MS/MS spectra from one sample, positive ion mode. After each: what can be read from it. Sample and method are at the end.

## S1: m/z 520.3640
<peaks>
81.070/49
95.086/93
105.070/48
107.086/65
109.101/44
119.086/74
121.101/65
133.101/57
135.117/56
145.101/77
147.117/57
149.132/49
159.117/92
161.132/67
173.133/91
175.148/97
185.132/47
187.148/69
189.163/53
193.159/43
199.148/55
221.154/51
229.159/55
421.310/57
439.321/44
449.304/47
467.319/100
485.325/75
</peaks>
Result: Ion formula C30H50NO6+; adduct and structure open. Class: Prenol lipids. Elutes at 4.0 min.
Peak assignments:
81.070: C6H9+
95.086: C7H11+
105.070: C8H9+
107.086: C8H11+
109.101: C8H13+
119.086: C9H11+
121.101: C9H13+
133.101: C10H13+
135.117: C10H15+
145.101: C11H13+
147.117: C11H15+
149.132: C11H17+
159.117: C12H15+
161.132: C12H17+
173.133: C13H17+
175.148: C13H19+
185.132: C14H17+
187.148: C14H19+
189.163: C14H21+
193.159: C13H21O+
199.148: C15H19+
221.154: C14H21O2+
229.159: C16H21O+
421.310: C29H41O2+
439.321: C29H43O3+
449.304: C30H41O3+
467.319: C30H43O4+
485.325: C30H45O5+

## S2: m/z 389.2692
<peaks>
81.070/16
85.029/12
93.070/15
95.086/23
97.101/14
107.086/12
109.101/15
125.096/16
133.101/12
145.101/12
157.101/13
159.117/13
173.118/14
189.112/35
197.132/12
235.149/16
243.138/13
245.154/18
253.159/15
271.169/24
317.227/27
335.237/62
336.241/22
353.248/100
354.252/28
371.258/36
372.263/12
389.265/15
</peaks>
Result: Ion formula C24H37O4+; adduct and structure open. Class: Steroids and steroid derivatives. Elutes at 4.0 min.
Peak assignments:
81.070: C6H9+
85.029: C4H5O2+
93.070: C7H9+
95.086: C7H11+
97.101: C7H13+
107.086: C8H11+
109.101: C8H13+
125.096: C8H13O+
133.101: C10H13+
145.101: C11H13+
157.101: C12H13+
159.117: C12H15+
173.118: C9H17O3+
189.112: C9H17O4+
197.132: C15H17+
243.138: C16H19O2+
245.154: C16H21O2+
271.169: C18H23O2+
317.227: C24H29+
335.237: C24H31O+
353.248: C24H33O2+
371.258: C24H35O3+
389.265: precursor

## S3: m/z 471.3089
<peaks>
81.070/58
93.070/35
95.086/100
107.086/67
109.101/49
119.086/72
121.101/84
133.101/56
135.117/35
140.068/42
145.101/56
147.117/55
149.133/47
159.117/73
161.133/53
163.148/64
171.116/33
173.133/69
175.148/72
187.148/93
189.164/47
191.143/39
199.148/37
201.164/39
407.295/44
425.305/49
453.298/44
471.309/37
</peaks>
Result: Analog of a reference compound (CC1(C(=O)O)CCC2(C)CCC3(C)C(=C2C1)CC(=O)C1C2(C)CCC(=O)C(C)(C)C2CCC13C); mass difference +1.9793, +O -CH2. Formula C29H42O5, [M+H]+. Treat the relationship as a lead only. Elutes at 4.0 min.
Peak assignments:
81.070: C6H9+
93.070: C7H9+
95.086: C7H11+
107.086: C8H11+
109.101: C8H13+
119.086: C9H11+
121.101: C9H13+
133.101: C10H13+
135.117: C10H15+
145.101: C11H13+
147.117: C11H15+
149.133: C11H17+
159.117: C12H15+
161.133: C12H17+
163.148: C12H19+
171.116: C13H15+
173.133: C13H17+
175.148: C13H19+
187.148: C14H19+
189.164: C14H21+
191.143: C13H19O+
199.148: C15H19+
425.305: C28H41O3+
453.298: C29H41O4+
471.309: precursor

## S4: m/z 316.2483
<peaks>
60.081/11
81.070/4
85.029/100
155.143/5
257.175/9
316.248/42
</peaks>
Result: Lipid CAR 10:0 (C17H33NO4, [M+H]+), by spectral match. Belongs to acylcarnitine. Elutes at 4.0 min.
Peak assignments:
60.081: C3H10N+
81.070: C6H9+
85.029: C4H5O2+
155.143: C10H19O+
257.175: C14H25O4+
316.248: precursor

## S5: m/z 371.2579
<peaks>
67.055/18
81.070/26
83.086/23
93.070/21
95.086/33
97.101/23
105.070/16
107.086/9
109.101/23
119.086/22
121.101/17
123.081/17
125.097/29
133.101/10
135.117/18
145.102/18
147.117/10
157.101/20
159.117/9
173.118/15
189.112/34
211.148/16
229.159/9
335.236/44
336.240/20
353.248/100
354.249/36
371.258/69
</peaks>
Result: Ion formula C24H35O3+; adduct and structure open. Class: Steroids and steroid derivatives. Possibly formed in the source. Elutes at 4.0 min.
Peak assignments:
67.055: C5H7+
81.070: C6H9+
83.086: C6H11+
93.070: C7H9+
95.086: C7H11+
97.101: C7H13+
105.070: C8H9+
107.086: C8H11+
109.101: C8H13+
119.086: C9H11+
121.101: C9H13+
123.081: C8H11O+
125.097: C8H13O+
133.101: C10H13+
135.117: C10H15+
145.102: C11H13+
147.117: C11H15+
157.101: C12H13+
159.117: C12H15+
173.118: C9H17O3+
211.148: C16H19+
229.159: C16H21O+
335.236: C24H31O+
353.248: C24H33O2+
371.258: precursor

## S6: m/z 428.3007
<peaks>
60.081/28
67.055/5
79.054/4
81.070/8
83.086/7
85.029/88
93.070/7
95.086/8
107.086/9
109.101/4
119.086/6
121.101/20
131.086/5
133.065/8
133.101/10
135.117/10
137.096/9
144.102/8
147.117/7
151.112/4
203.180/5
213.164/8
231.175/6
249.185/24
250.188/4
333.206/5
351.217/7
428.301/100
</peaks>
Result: Fragments are those of a acylcarnitine. Mass fits CAR 16:2;O2, C23H41NO6, as [M+H]+. Only the carbons, unsaturation and extra oxygens of the chain are known. Elutes at 4.0 min.
Peak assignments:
60.081: C3H10N+
67.055: C5H7+
79.054: C6H7+
81.070: C6H9+
83.086: C6H11+
85.029: C4H5O2+
93.070: C7H9+
95.086: C7H11+
107.086: C8H11+
109.101: C8H13+
119.086: C9H11+
121.101: C9H13+
131.086: C10H11+
133.065: C9H9O+
133.101: C10H13+
135.117: C10H15+
137.096: C9H13O+
144.102: C7H14NO2+
147.117: C11H15+
151.112: C10H15O+
203.180: C15H23+
213.164: C16H21+
231.175: C16H23O+
249.185: C16H25O2+
333.206: C20H29O4+
351.217: C20H31O5+
428.301: precursor

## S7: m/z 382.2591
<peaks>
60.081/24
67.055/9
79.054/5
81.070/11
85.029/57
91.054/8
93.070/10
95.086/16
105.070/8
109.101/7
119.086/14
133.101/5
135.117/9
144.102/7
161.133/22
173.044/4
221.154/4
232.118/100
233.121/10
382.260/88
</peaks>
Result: Lipid: CAR 14:3;O (C21H35NO5, [M+H]+). Elutes at 4.0 min.
Peak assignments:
60.081: C3H10N+
67.055: C5H7+
79.054: C6H7+
81.070: C6H9+
85.029: C4H5O2+
91.054: C7H7+
93.070: C7H9+
95.086: C7H11+
105.070: C8H9+
109.101: C8H13+
119.086: C9H11+
133.101: C10H13+
135.117: C10H15+
144.102: C7H14NO2+
161.133: C12H17+
173.044: C7H9O5+
221.154: C14H21O2+
232.118: C10H18NO5+
382.260: precursor

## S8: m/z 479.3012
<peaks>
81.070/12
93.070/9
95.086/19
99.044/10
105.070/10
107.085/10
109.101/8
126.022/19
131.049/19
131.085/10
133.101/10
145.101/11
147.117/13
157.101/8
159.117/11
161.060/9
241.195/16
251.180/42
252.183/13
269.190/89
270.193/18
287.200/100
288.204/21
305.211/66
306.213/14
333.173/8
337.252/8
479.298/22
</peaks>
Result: C27H43O7+; most likely C27H42O7 as [M+H]+. No structure assigned. Class: Steroids and steroid derivatives. Elutes at 4.0 min.
Peak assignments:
81.070: C6H9+
93.070: C7H9+
95.086: C7H11+
99.044: C5H7O2+
105.070: C8H9+
107.085: C8H11+
109.101: C8H13+
131.049: C9H7O+
131.085: C10H11+
133.101: C10H13+
145.101: C11H13+
147.117: C11H15+
157.101: C12H13+
159.117: C12H15+
161.060: C10H9O2+
241.195: C18H25+
251.180: C19H23+
269.190: C19H25O+
287.200: C19H27O2+
305.211: C19H29O3+
337.252: C24H33O+
479.298: precursor

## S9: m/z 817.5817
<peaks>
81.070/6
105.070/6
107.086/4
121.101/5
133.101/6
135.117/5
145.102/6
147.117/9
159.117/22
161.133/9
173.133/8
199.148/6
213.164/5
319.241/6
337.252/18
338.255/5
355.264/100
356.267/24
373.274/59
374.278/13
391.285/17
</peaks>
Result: Ion formula C48H81O10+; adduct and structure open. Class: Steroids and steroid derivatives. Elutes at 4.1 min.
Peak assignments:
81.070: C6H9+
105.070: C8H9+
107.086: C8H11+
121.101: C9H13+
133.101: C10H13+
135.117: C10H15+
145.102: C11H13+
147.117: C11H15+
159.117: C12H15+
161.133: C12H17+
173.133: C13H17+
199.148: C15H19+
213.164: C16H21+
319.241: C24H31+
337.252: C24H33O+
355.264: C24H35O2+
373.274: C24H37O3+
391.285: C24H39O4+
Possible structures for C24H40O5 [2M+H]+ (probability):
Muricholic acid, CC(CCC(=O)O)C1CCC2C3C(O)C(O)C4CC(O)CCC4(C)C3CCC12C (0.30)
none of these (0.70)

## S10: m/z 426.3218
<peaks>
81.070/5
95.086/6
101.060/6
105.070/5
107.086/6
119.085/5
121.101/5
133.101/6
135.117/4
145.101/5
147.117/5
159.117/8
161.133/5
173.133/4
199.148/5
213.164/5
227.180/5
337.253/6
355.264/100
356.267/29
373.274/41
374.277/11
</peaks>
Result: Neutral formula C24H40O5 ([M+NH4]+); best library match cholic acid, SMILES CC(CCC(=O)O)C1CCC2C3C(O)CC4CC(O)CCC4(C)C3CC(O)C12C. Compound class: Steroids and steroid derivatives. Elutes at 4.1 min.
Peak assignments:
81.070: C6H9+
95.086: C7H11+
101.060: C5H9O2+ (*C(C)CCC(=O)O)
105.070: C8H9+
107.086: C8H11+
119.085: C9H11+
121.101: C9H13+
133.101: C10H13+
135.117: C10H15+
145.101: C11H13+
147.117: C11H15+
159.117: C12H15+
161.133: C12H17+
173.133: C13H17+
199.148: C15H19+
213.164: C16H21+
227.180: C17H23+
337.253: C24H33O+
355.264: C24H35O2+
373.274: C24H37O3+

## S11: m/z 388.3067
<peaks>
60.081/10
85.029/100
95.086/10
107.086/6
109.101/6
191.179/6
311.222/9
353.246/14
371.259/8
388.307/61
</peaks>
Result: acylcarnitine; CAR 14:0;O; C21H41NO5; [M+H]+. Elutes at 4.1 min.
Peak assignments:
60.081: C3H10N+
85.029: C4H5O2+
95.086: C7H11+
107.086: C8H11+
109.101: C8H13+
191.179: C14H23+
311.222: C18H31O4+
388.307: precursor

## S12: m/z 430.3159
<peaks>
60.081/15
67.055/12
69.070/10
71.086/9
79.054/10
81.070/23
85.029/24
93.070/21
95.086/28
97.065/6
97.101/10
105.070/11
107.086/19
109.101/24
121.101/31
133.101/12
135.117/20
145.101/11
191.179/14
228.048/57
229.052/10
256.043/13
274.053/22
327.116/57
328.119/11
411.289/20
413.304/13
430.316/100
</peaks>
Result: [M+H]+ of CAR 16:1;O2, C23H43NO6 (rule-based lipid annotation). Only the carbons, unsaturation and extra oxygens of the chain are known. Elutes at 4.1 min.
Peak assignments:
60.081: C3H10N+
67.055: C5H7+
69.070: C5H9+
71.086: C5H11+
79.054: C6H7+
81.070: C6H9+
85.029: C4H5O2+
93.070: C7H9+
95.086: C7H11+
97.065: C6H9O+
97.101: C7H13+
105.070: C8H9+
107.086: C8H11+
109.101: C8H13+
121.101: C9H13+
133.101: C10H13+
135.117: C10H15+
145.101: C11H13+
191.179: C14H23+
430.316: precursor

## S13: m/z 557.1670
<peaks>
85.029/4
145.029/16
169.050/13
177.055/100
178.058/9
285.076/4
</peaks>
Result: Ion formula C28H29O12+; adduct and structure open. Class: Cinnamic acids and derivatives. Elutes at 4.2 min.
Peak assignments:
85.029: C4H5O2+
145.029: C9H5O2+
169.050: C8H9O4+
177.055: C10H9O3+
285.076: C16H13O5+

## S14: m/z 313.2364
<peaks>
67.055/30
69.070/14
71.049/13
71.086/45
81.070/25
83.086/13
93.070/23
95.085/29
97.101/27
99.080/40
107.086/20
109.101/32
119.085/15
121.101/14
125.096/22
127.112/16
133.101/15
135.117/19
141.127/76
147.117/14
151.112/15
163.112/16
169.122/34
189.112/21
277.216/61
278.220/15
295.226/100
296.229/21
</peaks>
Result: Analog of FA 18:2;O; mass difference +15.9949, +O. That gives C18H32O4 ([M+H]+). The link is tentative. Elutes at 4.2 min.
Peak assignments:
67.055: C5H7+
69.070: C5H9+
71.049: C4H7O+
71.086: C5H11+
81.070: C6H9+
83.086: C6H11+
93.070: C7H9+
95.085: C7H11+
97.101: C7H13+
99.080: C6H11O+
107.086: C8H11+
109.101: C8H13+
119.085: C9H11+
121.101: C9H13+
125.096: C8H13O+
127.112: C8H15O+
133.101: C10H13+
135.117: C10H15+
147.117: C11H15+
151.112: C10H15O+
163.112: C11H15O+
169.122: C10H17O2+
277.216: C18H29O2+
295.226: C18H31O3+

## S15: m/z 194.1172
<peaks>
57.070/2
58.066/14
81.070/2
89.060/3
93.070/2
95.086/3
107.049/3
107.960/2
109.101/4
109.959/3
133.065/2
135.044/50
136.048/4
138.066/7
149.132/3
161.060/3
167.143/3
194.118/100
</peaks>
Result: Ion formula C11H16NO2+; adduct and structure open. Elutes at 4.2 min.
Peak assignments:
57.070: C4H9+
58.066: C3H8N+
81.070: C6H9+
93.070: C7H9+
95.086: C7H11+
107.049: C7H7O+
109.101: C8H13+
133.065: C9H9O+
135.044: C8H7O2+
194.118: precursor
Possible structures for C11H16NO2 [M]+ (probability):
(4-carboxyphenyl)methyl-trimethylazanium, C[N+](C)(C)Cc1ccc(C(=O)O)cc1 (0.30)
none of these (0.70)

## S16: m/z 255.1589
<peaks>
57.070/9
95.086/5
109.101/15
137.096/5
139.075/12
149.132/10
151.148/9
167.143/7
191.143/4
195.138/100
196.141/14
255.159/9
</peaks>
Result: C14H23O4+; most likely C14H22O4 as [M+H]+. No structure assigned. Elutes at 4.2 min.
Peak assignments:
57.070: C4H9+
95.086: C7H11+
109.101: C8H13+
137.096: C9H13O+
139.075: C8H11O2+
149.132: C11H17+
151.148: C11H19+
167.143: C11H19O+
191.143: C13H19O+
195.138: C12H19O2+
255.159: precursor

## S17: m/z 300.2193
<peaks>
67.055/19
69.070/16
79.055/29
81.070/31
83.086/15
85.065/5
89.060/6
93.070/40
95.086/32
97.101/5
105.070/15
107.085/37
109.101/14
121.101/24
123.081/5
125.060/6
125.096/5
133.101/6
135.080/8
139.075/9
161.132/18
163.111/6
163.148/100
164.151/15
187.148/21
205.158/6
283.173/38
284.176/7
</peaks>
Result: C16H30NO4+; most likely C16H26O4 as [M+NH4]+. No structure assigned. Elutes at 4.2 min.
Peak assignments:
67.055: C5H7+
69.070: C5H9+
79.055: C6H7+
81.070: C6H9+
83.086: C6H11+
85.065: C5H9O+
93.070: C7H9+
95.086: C7H11+
97.101: C7H13+
105.070: C8H9+
107.085: C8H11+
109.101: C8H13+
121.101: C9H13+
123.081: C8H11O+
125.060: C7H9O2+
125.096: C8H13O+
133.101: C10H13+
135.080: C9H11O+
139.075: C8H11O2+
161.132: C12H17+
163.111: C11H15O+
163.148: C12H19+
187.148: C14H19+
205.158: C14H21O+

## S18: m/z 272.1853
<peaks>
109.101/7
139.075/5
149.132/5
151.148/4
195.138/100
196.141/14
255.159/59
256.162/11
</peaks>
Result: Ion formula C14H26NO4+; adduct and structure open. Elutes at 4.2 min.
Peak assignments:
109.101: C8H13+
139.075: C8H11O2+
149.132: C11H17+
151.148: C11H19+
195.138: C12H19O2+
255.159: C14H23O4+

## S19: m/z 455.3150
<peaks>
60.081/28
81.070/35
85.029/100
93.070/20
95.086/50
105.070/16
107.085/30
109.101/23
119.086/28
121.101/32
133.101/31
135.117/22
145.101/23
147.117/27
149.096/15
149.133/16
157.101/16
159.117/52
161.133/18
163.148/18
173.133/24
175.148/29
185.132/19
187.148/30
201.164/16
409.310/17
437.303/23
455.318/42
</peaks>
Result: Ion formula C29H43O4+; adduct and structure open. Elutes at 4.3 min.
Peak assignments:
81.070: C6H9+
85.029: C4H5O2+
93.070: C7H9+
95.086: C7H11+
105.070: C8H9+
107.085: C8H11+
109.101: C8H13+
119.086: C9H11+
121.101: C9H13+
133.101: C10H13+
135.117: C10H15+
145.101: C11H13+
147.117: C11H15+
149.096: C10H13O+
149.133: C11H17+
157.101: C12H13+
159.117: C12H15+
161.133: C12H17+
163.148: C12H19+
173.133: C13H17+
175.148: C13H19+
185.132: C14H17+
187.148: C14H19+
201.164: C15H21+
409.310: C28H41O2+
437.303: C29H41O3+
455.318: precursor

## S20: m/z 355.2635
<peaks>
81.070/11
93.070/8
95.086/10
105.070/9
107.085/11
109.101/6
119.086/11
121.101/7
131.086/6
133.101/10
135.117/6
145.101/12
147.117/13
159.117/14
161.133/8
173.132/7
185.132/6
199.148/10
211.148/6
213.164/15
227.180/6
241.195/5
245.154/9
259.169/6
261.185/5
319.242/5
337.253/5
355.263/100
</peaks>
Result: Ion formula C24H35O2+; adduct and structure open. Class: Steroids and steroid derivatives. Elutes at 4.3 min.
Peak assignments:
81.070: C6H9+
93.070: C7H9+
95.086: C7H11+
105.070: C8H9+
107.085: C8H11+
109.101: C8H13+
119.086: C9H11+
121.101: C9H13+
131.086: C10H11+
133.101: C10H13+
135.117: C10H15+
145.101: C11H13+
147.117: C11H15+
159.117: C12H15+
161.133: C12H17+
173.132: C13H17+
185.132: C14H17+
199.148: C15H19+
211.148: C16H19+
213.164: C16H21+
227.180: C17H23+
241.195: C18H25+
245.154: C16H21O2+
259.169: C17H23O2+
261.185: C17H25O2+
319.242: C24H31+
337.253: C24H33O+
355.263: precursor

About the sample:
Organism: Mus musculus
MS platform: Q Exactive
Study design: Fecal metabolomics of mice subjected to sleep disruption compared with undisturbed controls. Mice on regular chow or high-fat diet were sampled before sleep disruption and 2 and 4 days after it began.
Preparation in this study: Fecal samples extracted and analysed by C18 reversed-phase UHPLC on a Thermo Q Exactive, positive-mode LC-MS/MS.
Method: C18 RP UHPLC, Q Exactive, positive mode
Treatment: control (no sleep disruption)
Strain: C57BL/6N
Medium: regular chow diet
Material: feces
Time: day 4 of sleep disruption
Latitude and longitude as deposited: 42.06 N, 87.67 W
Data set: ONR MouseStudy
